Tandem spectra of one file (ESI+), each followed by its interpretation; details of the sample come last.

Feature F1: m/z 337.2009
mass=81.0705, height=4 "C6H9+"
mass=97.0289, height=30 "C5H5O2+"
mass=105.0703, height=4 "C8H9+"
mass=107.0860, height=4 "C8H11+"
mass=109.0650, height=4 "C7H9O+"
mass=119.0857, height=6 "C9H11+"
mass=123.0808, height=7 "C8H11O+"
mass=129.0548, height=5 "C6H9O3+"
mass=133.1013, height=5
mass=145.1012, height=4
mass=147.0805, height=4 "C10H11O+"
mass=149.0962, height=4 "C10H13O+"
mass=151.0755, height=39 "C9H11O2+"
mass=157.1016, height=4 "C12H13+"
mass=161.0962, height=8 "C11H13O+"
mass=171.1170, height=5 "C13H15+"
mass=173.1325, height=4 "C13H17+"
mass=175.1119, height=9 "C12H15O+"
mass=179.0706, height=4 "C10H11O3+"
mass=189.1274, height=14 "C13H17O+"
mass=203.1069, height=4 "C13H15O2+"
mass=207.1379, height=20 "C13H19O2+"
mass=213.1276, height=5
mass=217.1224, height=8 "C14H17O2+"
mass=227.1427, height=5 "C16H19O+"
mass=231.1378, height=6 "C15H19O2+"
mass=235.1329, height=100 "C14H19O3+"
mass=245.1534, height=5 "C16H21O2+"
mass=259.1328, height=5 "C16H19O3+"
mass=273.1488, height=6 "C17H21O3+"
mass=291.1590, height=6 "C17H23O4+"
mass=301.1430, height=5
mass=305.1747, height=8 "C18H25O4+"
mass=319.1537, height=9
mass=319.1907, height=8 "C19H27O4+"
mass=337.2009, height=95 "C19H29O5+ (precursor)"
Call: Composition C19H29O5+; not identified further. Observed at 462 s.

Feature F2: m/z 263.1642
mass=81.0704, height=4 "C6H9+"
mass=83.0496, height=2 "C5H7O+"
mass=91.0546, height=2 "C7H7+"
mass=93.0703, height=2 "C7H9+"
mass=95.0495, height=3 "C6H7O+"
mass=105.0701, height=4 "C8H9+"
mass=107.0858, height=3 "C8H11+"
mass=109.0650, height=2 "C7H9O+"
mass=111.0442, height=2 "C6H7O2+"
mass=119.0856, height=9 "C9H11+"
mass=121.1013, height=2 "C9H13+"
mass=125.0597, height=2 "C7H9O2+"
mass=133.1011, height=8
mass=135.0804, height=6 "C9H11O+"
mass=137.0960, height=2 "C9H13O+"
mass=143.0854, height=4 "C11H11+"
mass=145.0647, height=2 "C10H9O+"
mass=145.1010, height=2
mass=147.0803, height=15 "C10H11O+"
mass=157.1011, height=4 "C12H13+"
mass=159.0805, height=2 "C11H11O+"
mass=159.1167, height=6 "C12H15+"
mass=161.0959, height=13 "C11H13O+"
mass=161.1321, height=2 "C12H17+"
mass=163.0752, height=4 "C10H11O2+"
mass=175.1480, height=2 "C13H19+"
mass=177.0907, height=2 "C11H13O2+"
mass=179.1064, height=2 "C11H15O2+"
mass=185.1323, height=5 "C14H17+"
mass=189.0908, height=10 "C12H13O2+"
mass=199.1480, height=2 "C15H19+"
mass=203.1429, height=10 "C14H19O+"
mass=207.1014, height=11 "C12H15O3+"
mass=227.1427, height=2 "C16H19O+"
mass=245.1533, height=7 "C16H21O2+"
mass=263.1638, height=100 "C16H23O3+ (precursor)"
Call: Composition C16H23O3+; not identified further. Observed at 455 s.

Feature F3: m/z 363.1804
mass=81.0705, height=32 "C6H9+"
mass=93.0704, height=32 "C7H9+"
mass=95.0861, height=26 "C7H11+"
mass=105.0704, height=31 "C8H9+"
mass=107.0859, height=32 "C8H11+"
mass=119.0858, height=35 "C9H11+"
mass=121.1015, height=26 "C9H13+"
mass=123.0807, height=26 "C8H11O+"
mass=131.0857, height=30 "C10H11+"
mass=133.1014, height=27
mass=145.1015, height=26
mass=157.1011, height=32 "C12H13+"
mass=159.1172, height=29 "C12H15+"
mass=161.0961, height=27 "C11H13O+"
mass=171.1166, height=33 "C13H15+"
mass=173.0965, height=30 "C12H13O+"
mass=185.0965, height=26 "C13H13O+"
mass=185.1328, height=26 "C14H17+"
mass=197.1329, height=27 "C15H17+"
mass=211.1477, height=26
mass=225.1281, height=28 "C16H17O+"
mass=239.1437, height=31 "C17H19O+"
mass=243.1380, height=31 "C16H19O2+"
mass=257.1535, height=42 "C17H21O2+"
mass=267.1385, height=32 "C18H19O2+"
mass=271.1701, height=34 "C18H23O2+"
mass=281.1543, height=31 "C19H21O2+"
mass=285.1491, height=40 "C18H21O3+"
mass=299.1650, height=61 "C19H23O3+"
mass=303.1597, height=30 "C18H23O4+"
mass=317.1751, height=60 "C19H25O4+"
mass=327.1596, height=47 "C20H23O4+"
mass=344.2402, height=58
mass=344.7420, height=69
mass=345.1702, height=89 "C20H25O5+"
mass=363.1802, height=100 "C20H27O6+ (precursor)"
Call: C20H27O6+; most likely C20H26O6 as [M+H]+. No structure assigned. Observed at 458 s.

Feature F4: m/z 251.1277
mass=81.0705, height=14 "C6H9+"
mass=83.0861, height=11 "C6H11+"
mass=93.0704, height=13 "C7H9+"
mass=95.0861, height=15 "C7H11+"
mass=105.0703, height=10 "C8H9+"
mass=107.0859, height=28 "C8H11+"
mass=109.1015, height=14 "C8H13+"
mass=111.0809, height=9 "C7H11O+"
mass=119.0858, height=11 "C9H11+"
mass=121.1015, height=22 "C9H13+"
mass=123.0807, height=11 "C8H11O+"
mass=125.0236, height=28 "C6H5O3+"
mass=131.0857, height=15 "C10H11+"
mass=133.1012, height=13
mass=135.0805, height=32 "C9H11O+"
mass=137.0962, height=15 "C9H13O+"
mass=145.1013, height=21
mass=147.1169, height=12 "C11H15+"
mass=149.0597, height=9 "C9H9O2+"
mass=149.0962, height=23 "C10H13O+"
mass=159.0806, height=10 "C11H11O+"
mass=163.1119, height=12 "C11H15O+"
mass=167.0706, height=10 "C9H11O3+"
mass=173.0963, height=11 "C12H13O+"
mass=173.1326, height=14 "C13H17+"
mass=177.0911, height=100 "C11H13O2+"
mass=187.1481, height=21
mass=191.1068, height=18 "C12H15O2+"
mass=191.1432, height=28
mass=193.0861, height=35 "C11H13O3+"
mass=205.1222, height=11 "C13H17O2+"
mass=205.1588, height=33
mass=209.1172, height=42 "C12H17O3+"
mass=215.1432, height=11
mass=233.1536, height=30
mass=251.1278, height=77 "C14H19O4+ (precursor)"
Call: Composition C14H19O4+; not identified further. Observed at 462 s.

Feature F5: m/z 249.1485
mass=81.0706, height=7 "C6H9+"
mass=83.0498, height=14 "C5H7O+"
mass=91.0547, height=10 "C7H7+"
mass=93.0705, height=11 "C7H9+"
mass=95.0497, height=20 "C6H7O+"
mass=105.0704, height=13 "C8H9+"
mass=107.0860, height=12 "C8H11+"
mass=109.0652, height=9 "C7H9O+"
mass=119.0858, height=35 "C9H11+"
mass=121.0651, height=7 "C8H9O+"
mass=121.1015, height=12 "C9H13+"
mass=133.1013, height=28
mass=135.0805, height=10 "C9H11O+"
mass=137.0961, height=10 "C9H13O+"
mass=143.0856, height=7 "C11H11+"
mass=145.1013, height=11
mass=147.0806, height=91 "C10H11O+"
mass=147.1169, height=13 "C11H15+"
mass=149.0963, height=12 "C10H13O+"
mass=161.0961, height=14 "C11H13O+"
mass=161.1326, height=27 "C12H17+"
mass=165.0911, height=11 "C10H13O2+"
mass=171.1170, height=13 "C13H15+"
mass=175.0756, height=21 "C11H11O2+"
mass=175.1118, height=8 "C12H15O+"
mass=175.1485, height=14 "C13H19+"
mass=185.1327, height=12 "C14H17+"
mass=189.0914, height=9 "C12H13O2+"
mass=189.1274, height=38 "C13H17O+"
mass=203.1069, height=9 "C13H15O2+"
mass=203.1432, height=29 "C14H19O+"
mass=207.1378, height=7 "C13H19O2+"
mass=213.1276, height=12 "C15H17O+"
mass=231.1020, height=7
mass=231.1378, height=33 "C15H19O2+"
mass=249.1485, height=100 "C15H21O3+ (precursor)"
Call: Composition C15H21O3+; not identified further. Observed at 456 s.

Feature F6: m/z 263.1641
mass=81.0705, height=8 "C6H9+"
mass=83.0496, height=4
mass=95.0497, height=4
mass=105.0704, height=7 "C8H9+"
mass=107.0860, height=6 "C8H11+"
mass=109.0652, height=5 "C7H9O+"
mass=119.0858, height=18 "C9H11+"
mass=121.0650, height=4 "C8H9O+"
mass=121.1013, height=5 "C9H13+"
mass=131.0855, height=4 "C10H11+"
mass=133.1013, height=17
mass=135.0806, height=8 "C9H11O+"
mass=137.0962, height=6 "C9H13O+"
mass=143.0857, height=5 "C11H11+"
mass=145.1013, height=6
mass=147.0805, height=14 "C10H11O+"
mass=149.0963, height=5 "C10H13O+"
mass=157.1015, height=7 "C12H13+"
mass=157.1222, height=7
mass=159.1169, height=7 "C12H15+"
mass=161.0961, height=17 "C11H13O+"
mass=163.0754, height=4
mass=173.1328, height=5 "C13H17+"
mass=175.1118, height=5 "C12H15O+"
mass=185.1326, height=9 "C14H17+"
mass=189.0909, height=12 "C12H13O2+"
mass=199.1483, height=4 "C15H19+"
mass=203.1069, height=7 "C13H15O2+"
mass=203.1432, height=14 "C14H19O+"
mass=207.1015, height=8
mass=217.1225, height=7
mass=217.1582, height=6
mass=227.1429, height=7 "C16H19O+"
mass=245.1170, height=7
mass=245.1536, height=18 "C16H21O2+"
mass=263.1641, height=100 "C16H23O3+ (precursor)"
Call: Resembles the [M+H]+ spectrum of Damsin (C=C1C(=O)OC2C1CCC(C)C1CCC(=O)C12C, m/z 249.1485); the precursor differs by +CH2. So [M+H]+ of C16H22O3. The scaffold is a hypothesis. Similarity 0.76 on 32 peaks. Observed at 467 s.

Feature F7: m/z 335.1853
mass=81.0705, height=12 "C6H9+"
mass=93.0704, height=10 "C7H9+"
mass=95.0860, height=12 "C7H11+"
mass=107.0859, height=12 "C8H11+"
mass=109.0651, height=10 "C7H9O+"
mass=109.1016, height=10 "C8H13+"
mass=119.0857, height=12 "C9H11+"
mass=131.0856, height=10 "C10H11+"
mass=133.1014, height=11
mass=145.1013, height=13
mass=149.0964, height=9 "C10H13O+"
mass=157.1012, height=13 "C12H13+"
mass=159.0806, height=11 "C11H11O+"
mass=159.1168, height=12 "C12H15+"
mass=161.0963, height=12 "C11H13O+"
mass=171.1166, height=12 "C13H15+"
mass=173.0961, height=10 "C12H13O+"
mass=173.1324, height=10 "C13H17+"
mass=177.0916, height=12 "C11H13O2+"
mass=201.1277, height=10 "C14H17O+"
mass=215.1073, height=11 "C14H15O2+"
mass=215.1431, height=11 "C15H19O+"
mass=219.1018, height=11 "C13H15O3+"
mass=229.1220, height=12 "C15H17O2+"
mass=243.1380, height=14 "C16H19O2+"
mass=247.0961, height=18
mass=257.1537, height=12 "C17H21O2+"
mass=271.1338, height=9 "C17H19O3+"
mass=271.1697, height=15 "C18H23O2+"
mass=289.1440, height=10 "C17H21O4+"
mass=289.1799, height=13 "C18H25O3+"
mass=299.1647, height=14 "C19H23O3+"
mass=303.1591, height=100 "C18H23O4+"
mass=317.1379, height=13
mass=317.1751, height=27 "C19H25O4+"
mass=335.1855, height=60 "C19H27O5+ (precursor)"
Call: Composition C19H27O5+; not identified further. Observed at 463 s.

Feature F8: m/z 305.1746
mass=81.0705, height=30 "C6H9+"
mass=93.0704, height=20 "C7H9+"
mass=95.0860, height=18 "C7H11+"
mass=107.0859, height=20 "C8H11+"
mass=109.1016, height=17 "C8H13+"
mass=119.0859, height=17 "C9H11+"
mass=121.1015, height=19 "C9H13+"
mass=133.1012, height=16
mass=145.1012, height=23
mass=157.1010, height=26 "C12H13+"
mass=159.1169, height=21 "C12H15+"
mass=161.0963, height=19 "C11H13O+"
mass=163.0755, height=16
mass=171.1170, height=24 "C13H15+"
mass=173.1325, height=16
mass=185.1326, height=21 "C14H17+"
mass=189.0912, height=17 "C12H13O2+"
mass=199.1124, height=17 "C14H15O+"
mass=199.1484, height=17
mass=201.1276, height=16 "C14H17O+"
mass=203.1066, height=24 "C13H15O2+"
mass=205.1224, height=20
mass=213.1276, height=18 "C15H17O+"
mass=217.1586, height=21 "C15H21O+"
mass=227.1075, height=17 "C15H15O2+"
mass=227.1432, height=19 "C16H19O+"
mass=241.1224, height=16
mass=241.1585, height=22 "C17H21O+"
mass=245.1166, height=19
mass=245.1537, height=30 "C16H21O2+"
mass=259.1320, height=19
mass=259.1694, height=41 "C17H23O2+"
mass=269.1541, height=22 "C18H21O2+"
mass=287.1288, height=20
mass=287.1645, height=56 "C18H23O3+"
mass=305.1751, height=100 "C18H25O4+ (precursor)"
Call: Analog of parthenolide (C=C1C(=O)OC2C1CCC(C)=CCCC1(C)OC21); mass difference +56.0262, +C3H4O. Formula C18H24O4, [M+H]+. The formula is firmer than the structure. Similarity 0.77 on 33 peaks. Observed at 467 s.

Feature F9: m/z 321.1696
mass=81.0705, height=18 "C6H9+"
mass=95.0860, height=20 "C7H11+"
mass=105.0704, height=18 "C8H9+"
mass=107.0860, height=24 "C8H11+"
mass=109.0653, height=19 "C7H9O+"
mass=119.0857, height=28 "C9H11+"
mass=121.1016, height=19 "C9H13+"
mass=123.0807, height=18 "C8H11O+"
mass=133.1012, height=25
mass=145.1014, height=30
mass=157.1009, height=21 "C12H13+"
mass=159.1168, height=25 "C12H15+"
mass=161.0960, height=24 "C11H13O+"
mass=171.1168, height=22 "C13H15+"
mass=173.0966, height=25 "C12H13O+"
mass=173.1324, height=28 "C13H17+"
mass=175.1119, height=21 "C12H15O+"
mass=187.1115, height=21 "C13H15O+"
mass=187.1480, height=18 "C14H19+"
mass=191.1068, height=19 "C12H15O2+"
mass=197.1329, height=19 "C15H17+"
mass=201.0910, height=24 "C13H13O2+"
mass=201.1275, height=27 "C14H17O+"
mass=203.1067, height=20 "C13H15O2+"
mass=211.1485, height=20 "C16H19+"
mass=215.1077, height=18 "C14H15O2+"
mass=215.1432, height=33 "C15H19O+"
mass=229.1227, height=21 "C15H17O2+"
mass=229.1585, height=24 "C16H21O+"
mass=243.1383, height=38 "C16H19O2+"
mass=257.1541, height=54 "C17H21O2+"
mass=261.1490, height=34 "C16H21O3+"
mass=275.1646, height=55 "C17H23O3+"
mass=285.1489, height=45 "C18H21O3+"
mass=303.1594, height=74 "C18H23O4+"
mass=321.1699, height=100 "C18H25O5+ (precursor)"
Call: Composition C18H25O5+; not identified further. Observed at 463 s.

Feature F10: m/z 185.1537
mass=79.0549, height=9 "C6H7+"
mass=81.0705, height=31 "C6H9+"
mass=83.0498, height=1
mass=83.0861, height=13 "C6H11+"
mass=84.9603, height=11
mass=85.0654, height=20 "C5H9O+"
mass=91.0547, height=3
mass=93.0704, height=40 "C7H9+"
mass=95.0496, height=1
mass=95.0860, height=11 "C7H11+"
mass=97.0654, height=4 "C6H9O+"
mass=97.1018, height=9 "C7H13+"
mass=99.0807, height=3
mass=102.9706, height=3
mass=105.0704, height=2
mass=107.0860, height=36 "C8H11+"
mass=109.1016, height=100 "C8H13+"
mass=111.0807, height=5 "C7H11O+"
mass=120.9808, height=1
mass=121.1014, height=23 "C9H13+"
mass=123.1171, height=11 "C9H15+"
mass=125.0598, height=2
mass=125.0965, height=5 "C8H13O+"
mass=129.0697, height=1
mass=139.1115, height=1
mass=142.0775, height=2
mass=143.0852, height=2
mass=143.9968, height=2
mass=149.0963, height=2
mass=149.1326, height=42 "C11H17+"
mass=157.1012, height=4
mass=162.0072, height=1
mass=167.1069, height=1
mass=167.1430, height=5 "C11H19O+"
mass=170.1091, height=2
mass=185.1537, height=61 "C11H21O2+ (precursor)"
Call: C11H21O2+; most likely C11H20O2 as [M+H]+. No structure assigned. Observed at 455 s.

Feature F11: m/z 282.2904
mass=75.0924, height=29 "C3H11N2+"
mass=79.0547, height=6 "C6H7+"
mass=81.0705, height=77 "C6H9+"
mass=84.0813, height=7 "C5H10N+"
mass=85.0653, height=5
mass=95.0860, height=25 "C7H11+"
mass=107.0861, height=4 "C8H11+"
mass=109.1014, height=4 "C8H13+"
mass=112.1124, height=42 "C7H14N+"
mass=119.0857, height=3 "C9H11+"
mass=121.1013, height=4 "C9H13+"
mass=129.0910, height=6
mass=129.1388, height=27 "C7H17N2+"
mass=137.1327, height=5 "C10H17+"
mass=138.0913, height=17
mass=146.1651, height=16 "C7H20N3+"
mass=151.0751, height=5
mass=159.1169, height=5
mass=173.0363, height=4
mass=173.1325, height=5
mass=180.1022, height=4
mass=187.1117, height=4
mass=201.0312, height=7
mass=201.1281, height=7
mass=203.1430, height=8
mass=205.1226, height=5
mass=211.2168, height=31 "C13H27N2+"
mass=219.1381, height=14
mass=222.1490, height=11
mass=229.1225, height=7
mass=237.1486, height=4
mass=247.1326, height=19
mass=264.1592, height=31
mass=265.1434, height=45
mass=265.2639, height=4 "C17H33N2+"
mass=282.2903, height=100 "C17H36N3+ (precursor)"
Call: C17H36N3+; most likely C17H35N3 as [M+H]+. No structure assigned. Observed at 464 s.

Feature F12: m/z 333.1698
mass=81.0705, height=26 "C6H9+"
mass=93.0704, height=22 "C7H9+"
mass=95.0860, height=25 "C7H11+"
mass=105.0703, height=23 "C8H9+"
mass=107.0860, height=31 "C8H11+"
mass=109.0650, height=20 "C7H9O+"
mass=119.0857, height=23 "C9H11+"
mass=121.1015, height=26 "C9H13+"
mass=123.0807, height=18 "C8H11O+"
mass=133.1017, height=22
mass=135.0807, height=17 "C9H11O+"
mass=145.1013, height=28
mass=149.0964, height=17 "C10H13O+"
mass=157.1012, height=30 "C12H13+"
mass=159.1172, height=25 "C12H15+"
mass=161.0964, height=19 "C11H13O+"
mass=171.1171, height=32 "C13H15+"
mass=173.0962, height=20 "C12H13O+"
mass=185.0957, height=19 "C13H13O+"
mass=185.1326, height=27 "C14H17+"
mass=187.1113, height=20 "C13H15O+"
mass=199.1112, height=19
mass=209.1334, height=17 "C16H17+"
mass=213.1277, height=24 "C15H17O+"
mass=227.1432, height=26 "C16H19O+"
mass=241.1588, height=25 "C17H21O+"
mass=255.1380, height=26 "C17H19O2+"
mass=269.1539, height=45 "C18H21O2+"
mass=273.1487, height=27 "C17H21O3+"
mass=287.1644, height=50 "C18H23O3+"
mass=297.1485, height=30 "C19H21O3+"
mass=297.1852, height=18
mass=315.1224, height=17
mass=315.1590, height=65 "C19H23O4+"
mass=315.1954, height=33
mass=333.1693, height=100 "C19H25O5+ (precursor)"
Call: Composition C19H25O5+; not identified further. Observed at 459 s.

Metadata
Source given for the study: environmental samples
Acquired on: Q Exactive
Preparation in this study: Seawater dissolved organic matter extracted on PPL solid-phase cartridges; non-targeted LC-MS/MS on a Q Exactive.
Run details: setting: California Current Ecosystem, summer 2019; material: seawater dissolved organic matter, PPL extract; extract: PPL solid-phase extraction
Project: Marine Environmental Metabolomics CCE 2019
